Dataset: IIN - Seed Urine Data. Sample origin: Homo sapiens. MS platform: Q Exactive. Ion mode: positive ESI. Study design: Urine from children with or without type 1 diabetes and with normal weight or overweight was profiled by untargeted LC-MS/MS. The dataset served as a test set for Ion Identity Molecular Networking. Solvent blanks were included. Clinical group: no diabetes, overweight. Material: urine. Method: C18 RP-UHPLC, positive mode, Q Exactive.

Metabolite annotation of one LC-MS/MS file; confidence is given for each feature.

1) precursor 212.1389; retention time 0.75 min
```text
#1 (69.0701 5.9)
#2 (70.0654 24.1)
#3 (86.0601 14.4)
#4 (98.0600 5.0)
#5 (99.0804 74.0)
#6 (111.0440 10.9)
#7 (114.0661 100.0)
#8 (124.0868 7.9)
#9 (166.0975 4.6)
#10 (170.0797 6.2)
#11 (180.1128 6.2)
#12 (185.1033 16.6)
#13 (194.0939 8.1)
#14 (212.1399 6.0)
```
Composition C10H18N3O2+; not identified further.
Peak formulas, by exact mass: 212.1399 precursor; 180.1128 C9H14N3O+; 166.0975 C8H12N3O+; 124.0868 C6H10N3+; 114.0661 C4H8N3O+; 111.0440 C6H7O2+; 99.0804 C6H11O+; 98.0600 C5H8NO+; 86.0601 C4H8NO+; 70.0654 C4H8N+; 69.0701 C5H9+

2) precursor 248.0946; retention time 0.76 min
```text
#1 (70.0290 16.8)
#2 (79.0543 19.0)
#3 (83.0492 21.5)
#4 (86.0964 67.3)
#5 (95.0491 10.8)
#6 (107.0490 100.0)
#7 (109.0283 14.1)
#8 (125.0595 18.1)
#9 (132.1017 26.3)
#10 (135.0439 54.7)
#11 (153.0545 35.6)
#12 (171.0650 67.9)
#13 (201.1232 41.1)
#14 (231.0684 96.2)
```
Composition C10H18NO4S+; not identified further.
Peak formulas, by exact mass: 231.0684 C10H15O4S+; 171.0650 C8H11O4+; 153.0545 C8H9O3+; 135.0439 C8H7O2+; 125.0595 C7H9O2+; 109.0283 C6H5O2+; 107.0490 C7H7O+; 95.0491 C6H7O+; 83.0492 C5H7O+; 79.0543 C6H7+

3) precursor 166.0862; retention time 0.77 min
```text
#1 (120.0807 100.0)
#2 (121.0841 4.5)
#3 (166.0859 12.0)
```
Composition C9H12NO2+; not identified further. Class: Carboxylic acids and derivatives.
Peak formulas, by exact mass: 166.0859 precursor; 120.0807 C8H10N+

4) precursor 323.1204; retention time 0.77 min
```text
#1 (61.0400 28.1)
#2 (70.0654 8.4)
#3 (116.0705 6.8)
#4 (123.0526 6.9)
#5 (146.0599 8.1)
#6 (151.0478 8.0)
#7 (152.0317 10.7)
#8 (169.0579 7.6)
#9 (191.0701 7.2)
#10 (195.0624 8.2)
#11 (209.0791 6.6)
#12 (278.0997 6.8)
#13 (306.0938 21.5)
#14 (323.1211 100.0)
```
C13H20N2NaO6+; most likely C13H20N2O6 as [M+Na]+. No structure assigned. Class: Carboxylic acids and derivatives.
Peak formulas, by exact mass: 323.1211 precursor; 306.0938 C13H17NNaO6+; 278.0997 C12H17NNaO5+; 209.0791 C9H14NaO4+; 195.0624 C8H12NaO4+; 191.0701 C11H11O3+; 169.0579 C5H10N2NaO3+; 152.0317 C5H7NNaO3+; 151.0478 C5H8N2NaO2+; 146.0599 C9H8NO+; 123.0526 C4H8N2NaO+; 116.0705 C5H10NO2+; 70.0654 C4H8N+

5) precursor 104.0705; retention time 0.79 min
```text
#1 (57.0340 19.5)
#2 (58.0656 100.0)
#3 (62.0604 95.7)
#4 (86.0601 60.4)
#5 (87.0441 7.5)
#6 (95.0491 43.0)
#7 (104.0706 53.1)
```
Composition C4H10NO2+; not identified further.
Peak formulas, by exact mass: 104.0706 precursor; 87.0441 C4H7O2+; 86.0601 C4H8NO+; 62.0604 C2H8NO+; 58.0656 C3H8N+; 57.0340 C3H5O+

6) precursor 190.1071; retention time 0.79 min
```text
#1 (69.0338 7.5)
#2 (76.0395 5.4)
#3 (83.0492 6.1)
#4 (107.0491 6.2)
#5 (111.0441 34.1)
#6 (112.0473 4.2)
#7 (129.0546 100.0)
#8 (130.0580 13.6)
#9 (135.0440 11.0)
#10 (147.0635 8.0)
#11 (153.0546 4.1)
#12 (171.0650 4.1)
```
Composition C8H16NO4+; not identified further.
Peak formulas, by exact mass: 129.0546 C6H9O3+; 111.0441 C6H7O2+; 107.0491 C7H7O+; 83.0492 C5H7O+; 76.0395 C2H6NO2+; 69.0338 C4H5O+

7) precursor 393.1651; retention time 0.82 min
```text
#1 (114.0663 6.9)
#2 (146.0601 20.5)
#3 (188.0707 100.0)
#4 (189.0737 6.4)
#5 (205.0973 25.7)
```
Unknown.

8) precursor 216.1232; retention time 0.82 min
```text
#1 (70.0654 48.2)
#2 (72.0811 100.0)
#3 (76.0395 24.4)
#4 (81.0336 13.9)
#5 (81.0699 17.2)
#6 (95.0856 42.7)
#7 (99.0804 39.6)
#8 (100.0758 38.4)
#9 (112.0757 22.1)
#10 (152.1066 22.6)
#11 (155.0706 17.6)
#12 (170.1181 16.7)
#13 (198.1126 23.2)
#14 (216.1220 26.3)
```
C10H18NO4+; most likely C10H17NO4 as [M+H]+. No structure assigned. Class: Carboxylic acids and derivatives.
Peak formulas, by exact mass: 216.1220 precursor; 198.1126 C10H16NO3+; 170.1181 C9H16NO2+; 155.0706 C8H11O3+; 152.1066 C9H14NO+; 112.0757 C6H10NO+; 100.0758 C5H10NO+; 99.0804 C6H11O+; 95.0856 C7H11+; 81.0699 C6H9+; 81.0336 C5H5O+; 76.0395 C2H6NO2+; 72.0811 C4H10N+; 70.0654 C4H8N+

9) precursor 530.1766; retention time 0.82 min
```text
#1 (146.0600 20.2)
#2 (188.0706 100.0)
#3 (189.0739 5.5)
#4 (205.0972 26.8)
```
Not annotated.

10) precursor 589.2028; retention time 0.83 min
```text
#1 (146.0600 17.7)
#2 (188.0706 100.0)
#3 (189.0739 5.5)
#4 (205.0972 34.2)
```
No confident match or formula.

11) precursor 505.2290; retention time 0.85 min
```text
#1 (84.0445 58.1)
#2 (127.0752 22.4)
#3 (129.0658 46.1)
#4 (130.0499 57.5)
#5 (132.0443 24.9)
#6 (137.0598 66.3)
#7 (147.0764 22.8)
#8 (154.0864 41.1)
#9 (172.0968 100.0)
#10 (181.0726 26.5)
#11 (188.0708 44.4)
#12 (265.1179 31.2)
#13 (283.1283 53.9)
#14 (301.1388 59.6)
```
C24H33N4O8+; most likely C24H32N4O8 as [M+H]+. No structure assigned. Class: Carboxylic acids and derivatives.
Peak formulas, by exact mass: 301.1388 C13H21N2O6+; 283.1283 C13H19N2O5+; 265.1179 C13H17N2O4+; 188.0708 C11H10NO2+; 181.0726 C7H9N4O2+; 172.0968 C8H14NO3+; 154.0864 C8H12NO2+; 147.0764 C5H11N2O3+; 137.0598 C8H9O2+; 132.0443 C8H6NO+; 130.0499 C5H8NO3+; 129.0658 C5H9N2O2+; 127.0752 C7H11O2+; 84.0445 C4H6NO+

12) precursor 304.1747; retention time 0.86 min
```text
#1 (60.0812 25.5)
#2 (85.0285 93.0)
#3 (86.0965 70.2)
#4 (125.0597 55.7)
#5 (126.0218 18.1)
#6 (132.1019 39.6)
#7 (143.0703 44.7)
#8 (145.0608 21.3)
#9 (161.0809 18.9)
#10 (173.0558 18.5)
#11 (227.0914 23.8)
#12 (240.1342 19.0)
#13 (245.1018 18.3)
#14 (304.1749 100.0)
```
acylcarnitine; CAR 7:1;O2; C14H25NO6; [M+H]+. The places of the oxygens and of any double bond are not determined.
Peak formulas, by exact mass: 304.1749 precursor; 245.1018 C11H17O6+; 227.0914 C11H15O5+; 161.0809 C7H13O4+; 143.0703 C7H11O3+; 132.1019 C6H14NO2+; 125.0597 C7H9O2+; 86.0965 C5H12N+; 85.0285 C4H5O2+; 60.0812 C3H10N+

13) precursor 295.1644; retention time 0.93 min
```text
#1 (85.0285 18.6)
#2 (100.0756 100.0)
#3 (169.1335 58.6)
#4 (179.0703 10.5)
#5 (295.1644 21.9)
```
Formula C15H22N2O4 ([M+H]+), rings plus double bonds: 6. No structure assigned.
Peak formulas, by exact mass: 295.1644 precursor; 179.0703 C10H11O3+; 169.1335 C9H17N2O+; 100.0756 C5H10NO+; 85.0285 C4H5O2+

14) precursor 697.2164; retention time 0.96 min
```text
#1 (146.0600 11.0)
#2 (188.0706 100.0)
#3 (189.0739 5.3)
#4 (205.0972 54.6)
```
Not annotated.

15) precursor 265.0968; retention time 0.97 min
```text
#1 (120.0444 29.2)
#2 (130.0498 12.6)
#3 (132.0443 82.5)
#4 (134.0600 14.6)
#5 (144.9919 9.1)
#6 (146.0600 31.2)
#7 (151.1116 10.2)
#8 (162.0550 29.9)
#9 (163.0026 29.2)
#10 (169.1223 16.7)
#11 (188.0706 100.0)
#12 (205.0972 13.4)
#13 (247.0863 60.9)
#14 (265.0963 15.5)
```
C16H13N2O2+; most likely C16H12N2O2 as [M+H]+. No structure assigned.
Structure candidates for C16H12N2O2 [M+H]+, most likely first: 2-(3-oxo-1,2-dihydroindol-2-yl)-1,2-dihydroindol-3-one, O=C1c2ccccc2NC1C1Nc2ccccc2C1=O 0.29; 3-(2-oxo-1,3-dihydroindol-3-yl)-1,3-dihydroindol-2-one, O=C1Nc2ccccc2C1C1C(=O)Nc2ccccc21 0.05; 1-(3-oxo-1,2-dihydroindol-2-yl)-2H-indol-3-one, O=C1CN(C2Nc3ccccc3C2=O)c2ccccc21 0.04; none of these 0.62
Peak formulas, by exact mass: 265.0963 precursor; 247.0863 C16H11N2O+; 188.0706 C11H10NO2+; 162.0550 C9H8NO2+; 146.0600 C9H8NO+; 134.0600 C8H8NO+; 132.0443 C8H6NO+; 120.0444 C7H6NO+

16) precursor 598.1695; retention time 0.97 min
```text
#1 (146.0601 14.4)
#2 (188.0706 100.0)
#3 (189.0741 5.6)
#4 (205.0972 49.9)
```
Unassigned.

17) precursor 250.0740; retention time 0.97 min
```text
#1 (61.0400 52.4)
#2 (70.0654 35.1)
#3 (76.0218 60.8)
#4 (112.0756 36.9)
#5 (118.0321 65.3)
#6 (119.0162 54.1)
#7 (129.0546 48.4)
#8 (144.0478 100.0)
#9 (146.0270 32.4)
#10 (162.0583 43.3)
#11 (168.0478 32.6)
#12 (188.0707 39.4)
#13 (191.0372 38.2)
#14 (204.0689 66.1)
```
C9H16NO5S+; most likely C9H15NO5S as [M+H]+. No structure assigned.
Peak formulas, by exact mass: 204.0689 C8H14NO3S+; 191.0372 C7H11O4S+; 168.0478 C8H10NOS+; 162.0583 C6H12NO2S+; 146.0270 C5H8NO2S+; 144.0478 C6H10NOS+; 129.0546 C6H9O3+; 119.0162 C4H7O2S+; 118.0321 C4H8NOS+; 112.0756 C6H10NO+; 76.0218 C2H6NS+; 70.0654 C4H8N+

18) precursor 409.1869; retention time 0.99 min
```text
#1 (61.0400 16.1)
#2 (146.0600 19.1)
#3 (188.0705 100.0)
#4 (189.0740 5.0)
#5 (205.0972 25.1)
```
Composition C22H25N4O4+; not identified further.
Structure candidates for C11H12N2O2 [2M+H]+, most likely first: Tryptophan, NC(Cc1c[nH]c2ccccc12)C(=O)O 0.30; none of these 0.70
Peak formulas, by exact mass: 205.0972 C11H13N2O2+; 188.0705 C11H10NO2+; 146.0600 C9H8NO+

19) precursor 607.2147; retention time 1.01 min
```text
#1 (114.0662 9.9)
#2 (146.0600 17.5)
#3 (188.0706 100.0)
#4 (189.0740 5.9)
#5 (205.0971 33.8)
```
Unknown.

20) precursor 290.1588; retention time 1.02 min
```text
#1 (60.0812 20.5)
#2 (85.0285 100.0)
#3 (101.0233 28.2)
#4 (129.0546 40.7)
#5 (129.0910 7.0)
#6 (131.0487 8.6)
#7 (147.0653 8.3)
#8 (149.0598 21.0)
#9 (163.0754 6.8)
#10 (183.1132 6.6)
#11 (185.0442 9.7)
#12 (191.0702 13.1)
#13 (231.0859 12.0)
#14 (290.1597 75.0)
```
Lipid: CAR 6:1;O2 (C13H23NO6, [M+H]+).
Peak formulas, by exact mass: 290.1597 precursor; 231.0859 C10H15O6+; 191.0702 C11H11O3+; 163.0754 C10H11O2+; 149.0598 C9H9O2+; 147.0653 C6H11O4+; 131.0487 C9H7O+; 129.0910 C7H13O2+; 129.0546 C6H9O3+; 101.0233 C4H5O3+; 85.0285 C4H5O2+; 60.0812 C3H10N+

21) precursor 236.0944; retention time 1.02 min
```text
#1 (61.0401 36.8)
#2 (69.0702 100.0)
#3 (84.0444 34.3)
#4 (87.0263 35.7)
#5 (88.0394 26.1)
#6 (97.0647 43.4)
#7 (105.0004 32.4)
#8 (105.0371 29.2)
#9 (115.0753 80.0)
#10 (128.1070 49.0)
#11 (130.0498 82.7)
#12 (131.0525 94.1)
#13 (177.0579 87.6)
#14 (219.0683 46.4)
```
C9H18NO4S+; most likely C9H17NO4S as [M+H]+. No structure assigned. Class: Carboxylic acids and derivatives.
Structure candidates for C9H17NO4S [M+H]+, most likely first: 6-(2-amino-2-carboxyethyl)sulfanylhexanoic acid, NC(CSCCCCCC(=O)O)C(=O)O 0.38; none of these 0.62
Peak formulas, by exact mass: 219.0683 C9H15O4S+; 177.0579 C7H13O3S+; 131.0525 C6H11OS+; 130.0498 C5H8NO3+; 128.1070 C7H14NO+; 115.0753 C6H11O2+; 105.0371 C4H9OS+; 105.0004 C3H5O2S+; 97.0647 C6H9O+; 88.0394 C3H6NO2+; 87.0263 C4H7S+; 84.0444 C4H6NO+; 69.0702 C5H9+

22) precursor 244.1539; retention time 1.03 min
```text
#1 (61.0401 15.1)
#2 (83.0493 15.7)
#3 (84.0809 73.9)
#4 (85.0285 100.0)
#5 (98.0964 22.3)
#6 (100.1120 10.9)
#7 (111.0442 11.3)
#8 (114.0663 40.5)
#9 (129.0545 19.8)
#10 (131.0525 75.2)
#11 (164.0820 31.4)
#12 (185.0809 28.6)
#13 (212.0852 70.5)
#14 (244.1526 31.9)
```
Level 3: CAR 5:1 | C12H21NO4 | [M+H]+. The chain is known only by its carbons and double bonds.
Peak formulas, by exact mass: 244.1526 precursor; 185.0809 C9H13O4+; 129.0545 C6H9O3+; 111.0442 C6H7O2+; 100.1120 C6H14N+; 98.0964 C6H12N+; 85.0285 C4H5O2+; 84.0809 C5H10N+; 83.0493 C5H7O+

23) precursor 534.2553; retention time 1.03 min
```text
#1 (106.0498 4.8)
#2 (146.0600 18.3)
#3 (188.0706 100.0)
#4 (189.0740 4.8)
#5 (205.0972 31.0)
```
Composition C25H36N5O8+; not identified further.
Peak formulas, by exact mass: 205.0972 C11H13N2O2+; 188.0706 C11H10NO2+; 146.0600 C9H8NO+; 106.0498 C3H8NO3+

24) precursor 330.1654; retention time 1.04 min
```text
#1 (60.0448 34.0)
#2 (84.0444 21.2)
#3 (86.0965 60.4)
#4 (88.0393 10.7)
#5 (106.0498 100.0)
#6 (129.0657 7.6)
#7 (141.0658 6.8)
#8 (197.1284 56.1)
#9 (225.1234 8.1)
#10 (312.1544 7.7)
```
Composition C14H24N3O6+; not identified further. Class: Carboxylic acids and derivatives.
Peak formulas, by exact mass: 312.1544 C14H22N3O5+; 225.1234 C11H17N2O3+; 197.1284 C10H17N2O2+; 141.0658 C6H9N2O2+; 129.0657 C5H9N2O2+; 106.0498 C3H8NO3+; 88.0393 C3H6NO2+; 86.0965 C5H12N+; 84.0444 C4H6NO+; 60.0448 C2H6NO+

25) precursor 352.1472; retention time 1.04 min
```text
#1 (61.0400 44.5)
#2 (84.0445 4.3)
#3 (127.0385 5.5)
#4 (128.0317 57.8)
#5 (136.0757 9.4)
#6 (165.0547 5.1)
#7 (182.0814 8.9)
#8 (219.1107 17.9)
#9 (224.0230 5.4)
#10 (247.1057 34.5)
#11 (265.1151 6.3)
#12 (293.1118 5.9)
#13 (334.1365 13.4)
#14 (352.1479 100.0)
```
C14H23N3NaO6+; most likely C14H23N3O6 as [M+Na]+. No structure assigned.
Peak formulas, by exact mass: 352.1479 precursor; 334.1365 C14H21N3NaO5+; 265.1151 C11H18N2NaO4+; 247.1057 C11H16N2NaO3+; 219.1107 C10H16N2NaO2+; 182.0814 C9H12NO3+; 165.0547 C9H9O3+; 136.0757 C8H10NO+; 128.0317 C3H7NNaO3+; 127.0385 C6H7O3+; 84.0445 C4H6NO+

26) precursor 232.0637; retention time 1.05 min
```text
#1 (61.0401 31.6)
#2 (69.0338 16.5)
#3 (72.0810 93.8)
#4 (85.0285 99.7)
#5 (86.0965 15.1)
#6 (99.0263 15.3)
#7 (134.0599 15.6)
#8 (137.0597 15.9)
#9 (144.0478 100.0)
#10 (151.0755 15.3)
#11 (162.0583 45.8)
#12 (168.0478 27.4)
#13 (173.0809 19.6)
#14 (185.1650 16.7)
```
Composition C9H14NO4S+; not identified further.
Peak formulas, by exact mass: 173.0809 C8H13O4+; 168.0478 C8H10NOS+; 162.0583 C6H12NO2S+; 151.0755 C9H11O2+; 144.0478 C6H10NOS+; 137.0597 C8H9O2+; 134.0599 C8H8NO+; 99.0263 C5H7S+; 86.0965 C5H12N+; 85.0285 C4H5O2+; 72.0810 C4H10N+; 69.0338 C4H5O+

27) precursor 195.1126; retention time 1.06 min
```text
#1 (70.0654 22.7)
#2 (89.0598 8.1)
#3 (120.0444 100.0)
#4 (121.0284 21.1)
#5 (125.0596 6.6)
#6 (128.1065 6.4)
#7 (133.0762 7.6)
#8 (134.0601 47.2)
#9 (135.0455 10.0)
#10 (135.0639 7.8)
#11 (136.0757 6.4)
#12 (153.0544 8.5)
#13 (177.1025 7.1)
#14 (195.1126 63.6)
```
Composition C10H15N2O2+; not identified further.
Peak formulas, by exact mass: 195.1126 precursor; 177.1025 C10H13N2O+; 136.0757 C8H10NO+; 134.0601 C8H8NO+; 133.0762 C8H9N2+; 128.1065 C7H14NO+; 125.0596 C7H9O2+; 121.0284 C7H5O2+; 120.0444 C7H6NO+; 70.0654 C4H8N+

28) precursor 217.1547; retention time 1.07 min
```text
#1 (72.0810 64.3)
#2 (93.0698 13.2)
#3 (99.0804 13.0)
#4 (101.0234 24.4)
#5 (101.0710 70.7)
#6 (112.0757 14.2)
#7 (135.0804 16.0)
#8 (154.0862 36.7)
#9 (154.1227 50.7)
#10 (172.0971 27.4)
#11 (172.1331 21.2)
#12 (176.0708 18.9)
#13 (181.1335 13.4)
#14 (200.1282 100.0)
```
C10H21N2O3+; most likely C10H20N2O3 as [M+H]+. No structure assigned. Class: Carboxylic acids and derivatives.
Structure candidates for C10H20N2O3 [M+H]+, most likely first: CCCCCC(=O)NC(CCN)C(=O)O (in silico) 0.15; none of these 0.85
Peak formulas, by exact mass: 200.1282 C10H18NO3+; 181.1335 C10H17N2O+; 172.1331 C9H18NO2+; 172.0971 C8H14NO3+; 154.1227 C9H16NO+; 154.0862 C8H12NO2+; 135.0804 C9H11O+; 112.0757 C6H10NO+; 101.0710 C4H9N2O+; 101.0234 C4H5O3+; 99.0804 C6H11O+; 93.0698 C7H9+; 72.0810 C4H10N+

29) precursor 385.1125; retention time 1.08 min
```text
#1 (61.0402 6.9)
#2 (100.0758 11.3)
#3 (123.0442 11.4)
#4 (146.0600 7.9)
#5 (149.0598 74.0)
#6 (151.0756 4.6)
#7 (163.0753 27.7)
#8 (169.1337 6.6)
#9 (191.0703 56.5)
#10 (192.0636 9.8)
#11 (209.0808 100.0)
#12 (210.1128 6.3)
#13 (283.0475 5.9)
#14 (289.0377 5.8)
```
Composition C17H21O10+; not identified further.
Peak formulas, by exact mass: 209.0808 C11H13O4+; 191.0703 C11H11O3+; 163.0753 C10H11O2+; 151.0756 C9H11O2+; 149.0598 C9H9O2+; 123.0442 C7H7O2+

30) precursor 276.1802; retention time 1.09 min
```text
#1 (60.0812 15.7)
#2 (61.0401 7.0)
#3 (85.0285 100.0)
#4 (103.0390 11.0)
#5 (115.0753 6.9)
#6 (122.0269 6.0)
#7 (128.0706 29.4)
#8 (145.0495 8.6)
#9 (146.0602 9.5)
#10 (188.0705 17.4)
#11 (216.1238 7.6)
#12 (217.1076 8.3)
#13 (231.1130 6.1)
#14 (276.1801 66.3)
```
Level 3: CAR 6:0;O | C13H25NO5 | [M+H]+.
Peak formulas, by exact mass: 276.1801 precursor; 217.1076 C10H17O5+; 216.1238 C10H18NO4+; 146.0602 C9H8NO+; 145.0495 C6H9O4+; 128.0706 C6H10NO2+; 115.0753 C6H11O2+; 103.0390 C4H7O3+; 85.0285 C4H5O2+; 60.0812 C3H10N+
